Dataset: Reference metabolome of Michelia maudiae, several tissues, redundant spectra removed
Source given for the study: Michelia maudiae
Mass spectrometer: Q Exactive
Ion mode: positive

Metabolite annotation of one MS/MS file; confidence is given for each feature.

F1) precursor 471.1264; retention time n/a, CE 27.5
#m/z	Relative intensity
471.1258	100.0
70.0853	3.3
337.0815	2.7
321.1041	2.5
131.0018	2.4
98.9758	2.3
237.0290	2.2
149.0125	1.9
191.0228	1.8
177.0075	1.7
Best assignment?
No annotation.

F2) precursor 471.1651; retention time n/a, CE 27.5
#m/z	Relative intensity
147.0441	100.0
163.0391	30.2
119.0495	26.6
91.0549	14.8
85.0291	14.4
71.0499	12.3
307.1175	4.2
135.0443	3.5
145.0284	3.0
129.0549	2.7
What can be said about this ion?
Tentative composition C25H27O9+. (p = 0.83).
Fragment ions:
71.0499: C4H7O+
85.0291: C4H5O2+
91.0549: C7H7+
119.0495: C8H7O+
147.0441: C9H7O2+
163.0391: C9H7O3+
307.1175: C16H19O6+

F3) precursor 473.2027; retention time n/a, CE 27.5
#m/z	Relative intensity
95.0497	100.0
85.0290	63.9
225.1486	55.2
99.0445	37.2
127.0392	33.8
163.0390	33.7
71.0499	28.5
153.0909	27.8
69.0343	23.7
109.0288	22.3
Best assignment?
Composition C22H33O11+; not identified further. (p = 1.00).
Fragment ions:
69.0343: C4H5O+
71.0499: C4H7O+
85.0290: C4H5O2+
95.0497: C6H7O+
99.0445: C5H7O2+
109.0288: C6H5O2+
127.0392: C6H7O3+
153.0909: C9H13O2+
163.0390: C9H7O3+
225.1486: C13H21O3+

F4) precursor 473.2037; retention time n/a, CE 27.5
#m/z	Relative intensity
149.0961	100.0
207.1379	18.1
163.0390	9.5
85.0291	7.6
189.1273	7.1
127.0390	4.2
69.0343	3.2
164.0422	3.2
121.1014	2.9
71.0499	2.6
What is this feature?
Composition C22H33O11+; not identified further. (p = 0.99).
Fragment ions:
85.0291: C4H5O2+
127.0390: C6H7O3+
149.0961: C10H13O+
163.0390: C9H7O3+
189.1273: C13H17O+
207.1379: C13H19O2+

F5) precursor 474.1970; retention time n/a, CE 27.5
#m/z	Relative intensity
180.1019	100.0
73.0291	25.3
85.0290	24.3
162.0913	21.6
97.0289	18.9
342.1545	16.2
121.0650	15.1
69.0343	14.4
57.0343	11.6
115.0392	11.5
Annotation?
Composition C21H32NO11+; not identified further. (p = 0.96).
Fragment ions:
57.0343: C3H5O+
69.0343: C4H5O+
73.0291: C3H5O2+
85.0290: C4H5O2+
97.0289: C5H5O2+
115.0392: C5H7O3+
121.0650: C8H9O+
162.0913: C10H12NO+
180.1019: C10H14NO2+
342.1545: C16H24NO7+

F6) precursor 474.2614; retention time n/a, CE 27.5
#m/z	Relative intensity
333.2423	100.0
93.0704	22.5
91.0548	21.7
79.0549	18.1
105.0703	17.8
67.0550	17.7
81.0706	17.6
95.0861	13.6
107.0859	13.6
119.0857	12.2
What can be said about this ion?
Lipid: LPE 18:4 (C23H40NO7P, [M+H]+).
Fragment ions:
67.0550: C5H7+
79.0549: C6H7+
81.0706: C6H9+
91.0548: C7H7+
93.0704: C7H9+
95.0861: C7H11+
105.0703: C8H9+
107.0859: C8H11+
119.0857: C9H11+
333.2423: C21H33O3+

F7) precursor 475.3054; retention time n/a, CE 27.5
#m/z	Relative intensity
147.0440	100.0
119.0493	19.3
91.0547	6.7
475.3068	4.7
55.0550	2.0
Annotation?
Composition C28H43O6+; not identified further. Class: Cinnamic acids and derivatives. (p = 1.00).
Fragment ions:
91.0547: C7H7+
119.0493: C8H7O+
147.0440: C9H7O2+
475.3068: precursor

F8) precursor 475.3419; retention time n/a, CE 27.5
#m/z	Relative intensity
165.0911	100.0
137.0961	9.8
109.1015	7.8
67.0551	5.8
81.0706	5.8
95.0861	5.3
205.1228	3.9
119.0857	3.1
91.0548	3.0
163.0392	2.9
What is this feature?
Composition C29H47O5+; not identified further. Class: Prenol lipids. (p = 0.99).
Fragment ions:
67.0551: C5H7+
81.0706: C6H9+
95.0861: C7H11+
109.1015: C8H13+
137.0961: C9H13O+
165.0911: C10H13O2+

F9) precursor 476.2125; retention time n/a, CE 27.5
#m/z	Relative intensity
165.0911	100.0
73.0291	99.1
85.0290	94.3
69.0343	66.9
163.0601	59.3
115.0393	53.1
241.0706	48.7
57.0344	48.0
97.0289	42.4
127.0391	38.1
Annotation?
C21H34NO11+; most likely C21H30O11 as [M+NH4]+. No structure assigned. (p = 0.98).
Fragment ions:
57.0344: C3H5O+
69.0343: C4H5O+
73.0291: C3H5O2+
85.0290: C4H5O2+
97.0289: C5H5O2+
115.0393: C5H7O3+
127.0391: C6H7O3+
163.0601: C6H11O5+
165.0911: C10H13O2+
241.0706: C11H13O6+
Ranked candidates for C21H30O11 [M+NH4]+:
Gein, C=CCc1ccc(OC2OC(COC3OCC(O)C(O)C3O)C(O)C(O)C2O)c(OC)c1, p=0.44
other, p=0.56

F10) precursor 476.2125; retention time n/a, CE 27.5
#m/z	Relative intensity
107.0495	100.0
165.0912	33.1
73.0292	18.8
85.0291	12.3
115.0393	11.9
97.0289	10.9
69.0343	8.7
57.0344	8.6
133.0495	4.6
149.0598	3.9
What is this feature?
C21H34NO11+; most likely C21H30O11 as [M+NH4]+. No structure assigned. Class: Organooxygen compounds. (p = 0.99).
Fragment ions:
57.0344: C3H5O+
69.0343: C4H5O+
73.0292: C3H5O2+
85.0291: C4H5O2+
97.0289: C5H5O2+
107.0495: C7H7O+
115.0393: C5H7O3+
133.0495: C5H9O4+
165.0912: C10H13O2+

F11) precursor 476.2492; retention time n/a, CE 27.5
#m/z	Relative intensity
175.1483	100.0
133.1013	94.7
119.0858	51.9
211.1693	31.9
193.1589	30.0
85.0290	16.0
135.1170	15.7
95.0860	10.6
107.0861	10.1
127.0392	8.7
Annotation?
C22H38NO10+; most likely C22H34O10 as [M+NH4]+. No structure assigned. (p = 0.97).
Fragment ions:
85.0290: C4H5O2+
95.0860: C7H11+
107.0861: C8H11+
119.0858: C9H11+
127.0392: C6H7O3+
133.1013: C10H13+
135.1170: C10H15+
175.1483: C13H19+
193.1589: C13H21O+
211.1693: C13H23O2+

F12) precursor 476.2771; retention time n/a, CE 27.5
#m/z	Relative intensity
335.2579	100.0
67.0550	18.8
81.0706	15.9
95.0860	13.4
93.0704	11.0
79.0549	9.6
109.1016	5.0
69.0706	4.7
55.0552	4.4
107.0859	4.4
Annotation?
[M+H]+ of LPE 18:3, C23H42NO7P (rule-based lipid annotation). The chain is known only by its carbons and double bonds.
Fragment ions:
55.0552: C4H7+
67.0550: C5H7+
69.0706: C5H9+
79.0549: C6H7+
81.0706: C6H9+
93.0704: C7H9+
95.0860: C7H11+
107.0859: C8H11+
109.1016: C8H13+
335.2579: C21H35O3+

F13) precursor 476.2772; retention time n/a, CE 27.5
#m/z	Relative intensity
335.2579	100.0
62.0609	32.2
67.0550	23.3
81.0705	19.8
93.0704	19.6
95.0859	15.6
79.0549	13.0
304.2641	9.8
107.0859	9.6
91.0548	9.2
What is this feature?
lysophosphatidylethanolamine; LPE 18:3; C23H42NO7P; [M+H]+.
Fragment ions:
62.0609: C2H8NO+
67.0550: C5H7+
79.0549: C6H7+
81.0705: C6H9+
91.0548: C7H7+
93.0704: C7H9+
95.0859: C7H11+
107.0859: C8H11+
304.2641: C20H34NO+
335.2579: C21H35O3+

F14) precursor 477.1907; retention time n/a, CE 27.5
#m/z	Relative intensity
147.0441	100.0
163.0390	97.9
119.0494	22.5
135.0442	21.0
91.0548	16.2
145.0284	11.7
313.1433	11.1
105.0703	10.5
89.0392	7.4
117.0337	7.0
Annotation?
Composition C28H29O7+; not identified further. (p = 0.93).
Fragment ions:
89.0392: C7H5+
91.0548: C7H7+
105.0703: C8H9+
117.0337: C8H5O+
119.0494: C8H7O+
135.0442: C8H7O2+
145.0284: C9H5O2+
147.0441: C9H7O2+
163.0390: C9H7O3+
313.1433: C19H21O4+

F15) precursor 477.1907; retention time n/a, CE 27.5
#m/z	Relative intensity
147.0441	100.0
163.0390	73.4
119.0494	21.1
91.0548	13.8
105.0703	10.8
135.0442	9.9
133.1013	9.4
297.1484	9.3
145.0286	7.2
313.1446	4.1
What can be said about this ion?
Composition C28H29O7+; not identified further. (p = 0.93).
Fragment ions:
91.0548: C7H7+
105.0703: C8H9+
119.0494: C8H7O+
133.1013: C10H13+
135.0442: C8H7O2+
145.0286: C9H5O2+
147.0441: C9H7O2+
163.0390: C9H7O3+
297.1484: C19H21O3+
313.1446: C19H21O4+

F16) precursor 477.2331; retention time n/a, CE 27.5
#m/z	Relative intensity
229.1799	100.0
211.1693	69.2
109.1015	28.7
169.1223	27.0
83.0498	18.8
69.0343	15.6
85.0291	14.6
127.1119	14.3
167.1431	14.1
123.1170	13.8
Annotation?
Composition C22H37O11+; not identified further. (p = 0.93).
Fragment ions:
69.0343: C4H5O+
83.0498: C5H7O+
85.0291: C4H5O2+
109.1015: C8H13+
123.1170: C9H15+
127.1119: C8H15O+
167.1431: C11H19O+
169.1223: C10H17O2+
211.1693: C13H23O2+
229.1799: C13H25O3+

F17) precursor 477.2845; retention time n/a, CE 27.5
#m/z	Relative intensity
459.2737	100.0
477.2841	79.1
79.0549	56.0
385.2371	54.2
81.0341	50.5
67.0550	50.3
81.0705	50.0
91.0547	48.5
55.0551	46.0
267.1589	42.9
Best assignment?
Composition C27H41O7+; not identified further. (p = 0.95).
Fragment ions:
55.0551: C4H7+
67.0550: C5H7+
79.0549: C6H7+
81.0341: C5H5O+
81.0705: C6H9+
91.0547: C7H7+
267.1589: C15H23O4+
385.2371: C24H33O4+ loss of C3H8O3
459.2737: C27H39O6+ loss of H2O
477.2841: precursor

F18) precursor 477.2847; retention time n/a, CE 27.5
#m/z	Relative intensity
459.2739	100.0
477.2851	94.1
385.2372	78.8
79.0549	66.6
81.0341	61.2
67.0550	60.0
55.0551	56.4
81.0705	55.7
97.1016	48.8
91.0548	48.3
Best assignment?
Composition C27H41O7+; not identified further. (p = 0.95).
Fragment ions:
55.0551: C4H7+
67.0550: C5H7+
79.0549: C6H7+
81.0341: C5H5O+
81.0705: C6H9+
91.0548: C7H7+
97.1016: C7H13+
385.2372: C24H33O4+ loss of C3H8O3
459.2739: C27H39O6+ loss of H2O
477.2851: precursor

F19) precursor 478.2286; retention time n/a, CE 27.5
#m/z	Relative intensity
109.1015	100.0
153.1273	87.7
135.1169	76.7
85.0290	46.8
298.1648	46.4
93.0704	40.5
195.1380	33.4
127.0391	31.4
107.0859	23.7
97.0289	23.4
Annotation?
Composition C21H36NO11+; not identified further. (p = 0.98).
Fragment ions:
85.0290: C4H5O2+
93.0704: C7H9+
97.0289: C5H5O2+
107.0859: C8H11+
109.1015: C8H13+
127.0391: C6H7O3+
135.1169: C10H15+
153.1273: C10H17O+
195.1380: C12H19O2+
298.1648: C15H24NO5+

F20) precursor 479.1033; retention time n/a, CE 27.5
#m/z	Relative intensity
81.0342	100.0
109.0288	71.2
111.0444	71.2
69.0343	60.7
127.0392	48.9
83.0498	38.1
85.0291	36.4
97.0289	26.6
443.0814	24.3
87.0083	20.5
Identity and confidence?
Tentative composition C18H23O15+. (p = 0.56).
Fragment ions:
69.0343: C4H5O+
81.0342: C5H5O+
83.0498: C5H7O+
85.0291: C4H5O2+
87.0083: C3H3O3+
97.0289: C5H5O2+
109.0288: C6H5O2+
111.0444: C6H7O2+
127.0392: C6H7O3+
443.0814: C18H19O13+ loss of 2 H2O

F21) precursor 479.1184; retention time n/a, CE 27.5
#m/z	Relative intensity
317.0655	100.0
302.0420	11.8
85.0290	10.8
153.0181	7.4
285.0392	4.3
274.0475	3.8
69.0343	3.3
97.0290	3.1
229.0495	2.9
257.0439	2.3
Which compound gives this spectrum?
[M+H]+, C22H22O12, COc1cc(-c2oc3cc(O)cc(O)c3c(=O)c2OC2OC(CO)C(O)C(O)C2O)ccc1O, Isorhamnetin-3-O-glucoside [level 2] No standard was run, so an isomer is possible.
Fragment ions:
69.0343: C4H5O+
85.0290: C4H5O2+
97.0290: C5H5O2+
153.0181: C7H5O4+
229.0495: C13H9O4+
257.0439: C14H9O5+
285.0392: C15H9O6+
302.0420: C15H10O7+•
317.0655: C16H13O7+

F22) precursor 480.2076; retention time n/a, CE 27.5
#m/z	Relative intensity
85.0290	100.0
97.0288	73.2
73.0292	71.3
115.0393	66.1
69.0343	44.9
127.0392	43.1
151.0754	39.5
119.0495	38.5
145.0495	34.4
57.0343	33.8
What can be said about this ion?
C20H34NO12+; most likely C20H30O12 as [M+NH4]+. No structure assigned. (p = 1.00).
Fragment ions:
57.0343: C3H5O+
69.0343: C4H5O+
73.0292: C3H5O2+
85.0290: C4H5O2+
97.0288: C5H5O2+
115.0393: C5H7O3+
119.0495: C8H7O+
127.0392: C6H7O3+
145.0495: C6H9O4+
151.0754: C9H11O2+
Ranked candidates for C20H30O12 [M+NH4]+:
COC(COC1OC(COC2OCC(O)C(O)C2O)C(O)C(O)C1O)c1ccc(O)cc1 (in silico), p=0.13
other, p=0.87

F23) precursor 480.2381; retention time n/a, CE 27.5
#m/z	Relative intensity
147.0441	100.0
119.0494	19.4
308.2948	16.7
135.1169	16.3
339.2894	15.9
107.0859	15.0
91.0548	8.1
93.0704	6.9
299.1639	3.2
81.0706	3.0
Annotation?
C28H34NO6+; most likely C28H30O6 as [M+NH4]+. No structure assigned. (p = 0.97).
Fragment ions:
91.0548: C7H7+
93.0704: C7H9+
107.0859: C8H11+
119.0494: C8H7O+
135.1169: C10H15+
147.0441: C9H7O2+

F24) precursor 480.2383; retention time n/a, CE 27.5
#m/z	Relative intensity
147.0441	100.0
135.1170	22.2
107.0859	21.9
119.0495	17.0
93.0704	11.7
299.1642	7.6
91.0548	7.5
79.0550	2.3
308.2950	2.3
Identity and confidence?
C28H34NO6+; most likely C28H30O6 as [M+NH4]+. No structure assigned. (p = 0.98).
Fragment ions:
91.0548: C7H7+
93.0704: C7H9+
107.0859: C8H11+
119.0495: C8H7O+
135.1170: C10H15+
147.0441: C9H7O2+
299.1642: C19H23O3+

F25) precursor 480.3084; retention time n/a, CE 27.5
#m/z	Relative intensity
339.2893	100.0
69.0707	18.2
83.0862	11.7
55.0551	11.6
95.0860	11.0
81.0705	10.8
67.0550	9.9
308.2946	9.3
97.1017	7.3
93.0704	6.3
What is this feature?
lysophosphatidylethanolamine; LPE 18:1; C23H46NO7P; [M+H]+. Double-bond position and branching are not determined.
Fragment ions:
55.0551: C4H7+
67.0550: C5H7+
69.0707: C5H9+
81.0705: C6H9+
83.0862: C6H11+
93.0704: C7H9+
95.0860: C7H11+
97.1017: C7H13+
308.2946: C20H38NO+
339.2893: C21H39O3+

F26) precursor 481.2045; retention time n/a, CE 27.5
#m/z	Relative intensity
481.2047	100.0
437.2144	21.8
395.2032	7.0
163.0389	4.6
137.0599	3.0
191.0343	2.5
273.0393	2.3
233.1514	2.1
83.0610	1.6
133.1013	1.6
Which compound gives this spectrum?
C22H34NaO10+; most likely C22H34O10 as [M+Na]+. No structure assigned. (p = 0.95).
Fragment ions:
133.1013: C10H13+
137.0599: C8H9O2+
163.0389: C9H7O3+
191.0343: C10H7O4+
233.1514: C13H22NaO2+
395.2032: C19H32NaO7+ loss of C3H2O3
437.2144: C21H34NaO8+ loss of CO2
481.2047: precursor

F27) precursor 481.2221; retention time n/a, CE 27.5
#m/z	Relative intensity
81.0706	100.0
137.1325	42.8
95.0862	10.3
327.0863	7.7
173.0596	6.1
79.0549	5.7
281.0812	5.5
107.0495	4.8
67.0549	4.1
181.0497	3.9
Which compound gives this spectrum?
The ion is best explained as C28H33O7+.
Fragment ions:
67.0549: C5H7+
79.0549: C6H7+
81.0706: C6H9+
95.0862: C7H11+
107.0495: C7H7O+
137.1325: C10H17+
173.0596: C11H9O2+
281.0812: C17H13O4+
327.0863: C18H15O6+

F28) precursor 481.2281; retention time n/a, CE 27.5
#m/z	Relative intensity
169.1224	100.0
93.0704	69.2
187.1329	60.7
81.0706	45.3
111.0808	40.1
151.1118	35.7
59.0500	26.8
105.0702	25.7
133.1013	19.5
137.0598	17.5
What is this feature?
C21H37O12+; most likely C21H36O12 as [M+H]+. No structure assigned. (p = 0.91).
Fragment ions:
59.0500: C3H7O+
81.0706: C6H9+
93.0704: C7H9+
105.0702: C8H9+
111.0808: C7H11O+
133.1013: C10H13+
137.0598: C8H9O2+
151.1118: C10H15O+
169.1224: C10H17O2+
187.1329: C10H19O3+

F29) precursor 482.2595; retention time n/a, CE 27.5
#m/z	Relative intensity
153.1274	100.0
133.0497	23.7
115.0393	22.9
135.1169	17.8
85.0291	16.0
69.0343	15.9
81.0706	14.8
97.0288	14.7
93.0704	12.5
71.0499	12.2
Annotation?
Composition C21H40NO11+; not identified further. (p = 0.99).
Fragment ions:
69.0343: C4H5O+
71.0499: C4H7O+
81.0706: C6H9+
85.0291: C4H5O2+
93.0704: C7H9+
97.0288: C5H5O2+
115.0393: C5H7O3+
133.0497: C5H9O4+
135.1169: C10H15+
153.1274: C10H17O+

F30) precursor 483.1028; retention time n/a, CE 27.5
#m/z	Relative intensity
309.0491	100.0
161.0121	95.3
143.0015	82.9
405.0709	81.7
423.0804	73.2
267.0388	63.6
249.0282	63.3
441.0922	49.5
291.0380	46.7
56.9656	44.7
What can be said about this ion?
Unassigned.
